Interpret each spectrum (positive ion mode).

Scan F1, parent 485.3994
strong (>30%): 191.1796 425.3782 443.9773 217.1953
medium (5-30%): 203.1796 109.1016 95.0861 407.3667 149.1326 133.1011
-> C32H53O3+; most likely C32H52O3 as [M+H]+. No structure assigned. Confidence 0.97. Retention time: 7.0 min.
Assigned peaks: 95.0861 = C7H11+; 109.1016 = C8H13+; 133.1011 = C10H13+; 149.1326 = C11H17+; 191.1796 = C14H23+; 203.1796 = C15H23+; 217.1953 = C16H25+; 407.3667 = C30H47+ (loss of C2H6O3); 425.3782 = C30H49O+ (loss of C2H4O2)

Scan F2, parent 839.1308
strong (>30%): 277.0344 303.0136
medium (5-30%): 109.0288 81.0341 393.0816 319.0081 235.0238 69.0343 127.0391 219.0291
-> The ion is C38H31O22+. Confidence 0.98. Retention time: 5.2 min.
Assigned peaks: 69.0343 = C4H5O+; 81.0341 = C5H5O+; 109.0288 = C6H5O2+; 127.0391 = C6H7O3+; 219.0291 = C11H7O5+; 235.0238 = C11H7O6+; 277.0344 = C13H9O7+; 393.0816 = C18H17O10+

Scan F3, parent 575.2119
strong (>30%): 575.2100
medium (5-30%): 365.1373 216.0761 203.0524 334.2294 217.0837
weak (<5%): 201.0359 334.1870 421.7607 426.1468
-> C27H36NaO12+; most likely C27H36O12 as [M+Na]+. No structure assigned. Confidence 0.92. Retention time: 5.7 min.
Ranked candidates for C27H36O12 [M+Na]+: C=CCc1cc(OC)c(OC(CO)C(OC2OC(CO)C(O)C(O)C2O)c2ccc(O)c(OC)c2)c(OC)c1 (in silico), p=0.13; COCC=Cc1ccc(OC(CO)C(OC2OC(CO)C(O)C(O)C2O)c2ccc(O)c(OC)c2)c(OC)c1 (in silico), p=0.08; something else, p=0.79
Assigned peaks: 203.0524 = C6H12NaO6+; 216.0761 = C11H13NaO3+•; 217.0837 = C11H14NaO3+; 334.2294 = C24H30O+•; 365.1373 = C20H22NaO5+; 575.2100 = C27H36NaO12+ precursor

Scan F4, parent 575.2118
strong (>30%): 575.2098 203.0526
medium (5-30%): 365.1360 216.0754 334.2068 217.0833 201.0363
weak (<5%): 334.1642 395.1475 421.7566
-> C27H36NaO12+; most likely C27H36O12 as [M+Na]+. No structure assigned. Confidence 0.94. Retention time: 5.7 min.
Ranked candidates for C27H36O12 [M+Na]+: C=CCc1cc(OC)c(OC(CO)C(OC2OC(CO)C(O)C(O)C2O)c2ccc(O)c(OC)c2)c(OC)c1 (in silico), p=0.13; COCC=Cc1ccc(OC(CO)C(OC2OC(CO)C(O)C(O)C2O)c2ccc(O)c(OC)c2)c(OC)c1 (in silico), p=0.08; something else, p=0.79
Assigned peaks: 201.0363 = C6H10NaO6+; 203.0526 = C6H12NaO6+; 216.0754 = C11H13NaO3+•; 217.0833 = C11H14NaO3+; 365.1360 = C20H22NaO5+; 395.1475 = C21H24NaO6+; 575.2098 = C27H36NaO12+ precursor

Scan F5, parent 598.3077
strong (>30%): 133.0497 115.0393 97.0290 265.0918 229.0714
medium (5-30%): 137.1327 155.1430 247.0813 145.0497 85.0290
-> C26H48NO14+; most likely C26H44O14 as [M+NH4]+. No structure assigned. Confidence 0.98. Retention time: 5.2 min.
Assigned peaks: 85.0290 = C4H5O2+; 97.0290 = C5H5O2+; 115.0393 = C5H7O3+; 133.0497 = C5H9O4+; 137.1327 = C10H17+; 145.0497 = C6H9O4+; 155.1430 = C10H19O+; 229.0714 = C10H13O6+; 247.0813 = C10H15O7+; 265.0918 = C10H17O8+

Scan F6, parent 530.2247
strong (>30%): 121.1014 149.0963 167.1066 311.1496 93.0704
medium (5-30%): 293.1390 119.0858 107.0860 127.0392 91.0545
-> C24H36NO12+; most likely C24H32O12 as [M+NH4]+. No structure assigned. Confidence 1.00. Retention time: 5.3 min.
Assigned peaks: 91.0545 = C7H7+; 93.0704 = C7H9+; 107.0860 = C8H11+; 119.0858 = C9H11+; 121.1014 = C9H13+; 127.0392 = C6H7O3+; 149.0963 = C10H13O+; 167.1066 = C10H15O2+; 293.1390 = C16H21O5+; 311.1496 = C16H23O6+

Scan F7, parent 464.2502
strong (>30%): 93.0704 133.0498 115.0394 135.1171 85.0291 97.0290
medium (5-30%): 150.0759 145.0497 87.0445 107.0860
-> The ion is C21H38NO10+. Confidence 1.00. Retention time: 5.3 min.
Assigned peaks: 85.0291 = C4H5O2+; 87.0445 = C4H7O2+; 93.0704 = C7H9+; 97.0290 = C5H5O2+; 107.0860 = C8H11+; 115.0394 = C5H7O3+; 133.0498 = C5H9O4+; 135.1171 = C10H15+; 145.0497 = C6H9O4+; 150.0759 = C5H12NO4+

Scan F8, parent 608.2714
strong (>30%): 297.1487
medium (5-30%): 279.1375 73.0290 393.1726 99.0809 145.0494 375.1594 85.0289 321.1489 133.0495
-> C30H42NO12+; most likely C30H38O12 as [M+NH4]+. No structure assigned. Confidence 0.98. Retention time: 5.3 min.
Assigned peaks: 73.0290 = C3H5O2+; 85.0289 = C4H5O2+; 99.0809 = C6H11O+; 133.0495 = C5H9O4+; 145.0494 = C6H9O4+; 279.1375 = C19H19O2+; 297.1487 = C19H21O3+; 321.1489 = C21H21O3+

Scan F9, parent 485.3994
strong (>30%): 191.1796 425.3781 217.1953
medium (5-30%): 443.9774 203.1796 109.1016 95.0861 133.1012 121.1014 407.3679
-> C32H53O3+; most likely C32H52O3 as [M+H]+. No structure assigned. Confidence 0.97. Retention time: 7.0 min.
Assigned peaks: 95.0861 = C7H11+; 109.1016 = C8H13+; 121.1014 = C9H13+; 133.1012 = C10H13+; 191.1796 = C14H23+; 203.1796 = C15H23+; 217.1953 = C16H25+; 407.3679 = C30H47+ (loss of C2H6O3); 425.3781 = C30H49O+ (loss of C2H4O2)

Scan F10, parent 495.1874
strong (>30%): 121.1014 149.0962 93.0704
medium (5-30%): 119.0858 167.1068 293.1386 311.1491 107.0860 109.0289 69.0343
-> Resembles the [M+H-H2O]+ spectrum of cypellocarpin A (CC(C)(O)C1CC=C(C(=O)OCC2OC(Oc3cc(C(=O)O)cc(O)c3O)C(O)C(O)C2O)CC1, m/z 481.1704); the precursor differs by +CH2. Ion formula C24H31O11+. Likely change: one more CH2 (methylated form or homolog). The link is tentative. Retention time: 5.3 min.
Assigned peaks: 93.0704 = C7H9+; 107.0860 = C8H11+; 109.0289 = C6H5O2+; 119.0858 = C9H11+; 121.1014 = C9H13+; 149.0962 = C10H13O+; 167.1068 = C10H15O2+; 293.1386 = C16H21O5+; 311.1491 = C16H23O6+

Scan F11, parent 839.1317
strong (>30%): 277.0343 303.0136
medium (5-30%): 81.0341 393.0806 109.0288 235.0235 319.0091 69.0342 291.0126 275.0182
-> The ion is C38H31O22+. Confidence 0.98. Retention time: 5.3 min.
Assigned peaks: 69.0342 = C4H5O+; 81.0341 = C5H5O+; 109.0288 = C6H5O2+; 235.0235 = C11H7O6+; 275.0182 = C13H7O7+; 277.0343 = C13H9O7+; 291.0126 = C13H7O8+; 393.0806 = C18H17O10+

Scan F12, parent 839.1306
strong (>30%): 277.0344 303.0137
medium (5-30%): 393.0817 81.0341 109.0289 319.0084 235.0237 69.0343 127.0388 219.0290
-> The ion is C38H31O22+. Confidence 0.98. Retention time: 5.2 min.
Assigned peaks: 69.0343 = C4H5O+; 81.0341 = C5H5O+; 109.0289 = C6H5O2+; 127.0388 = C6H7O3+; 219.0290 = C11H7O5+; 235.0237 = C11H7O6+; 277.0344 = C13H9O7+; 393.0817 = C18H17O10+

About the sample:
Source: Carpinus betulus
Mass spectrometer: Orbitrap Fusion
Study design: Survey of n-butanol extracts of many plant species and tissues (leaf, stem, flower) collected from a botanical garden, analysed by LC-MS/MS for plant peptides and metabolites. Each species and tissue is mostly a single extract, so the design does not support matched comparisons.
Material: stem
Setting: botanical garden, adult live plants
Dataset: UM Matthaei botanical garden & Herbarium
Tags: Plant peptides
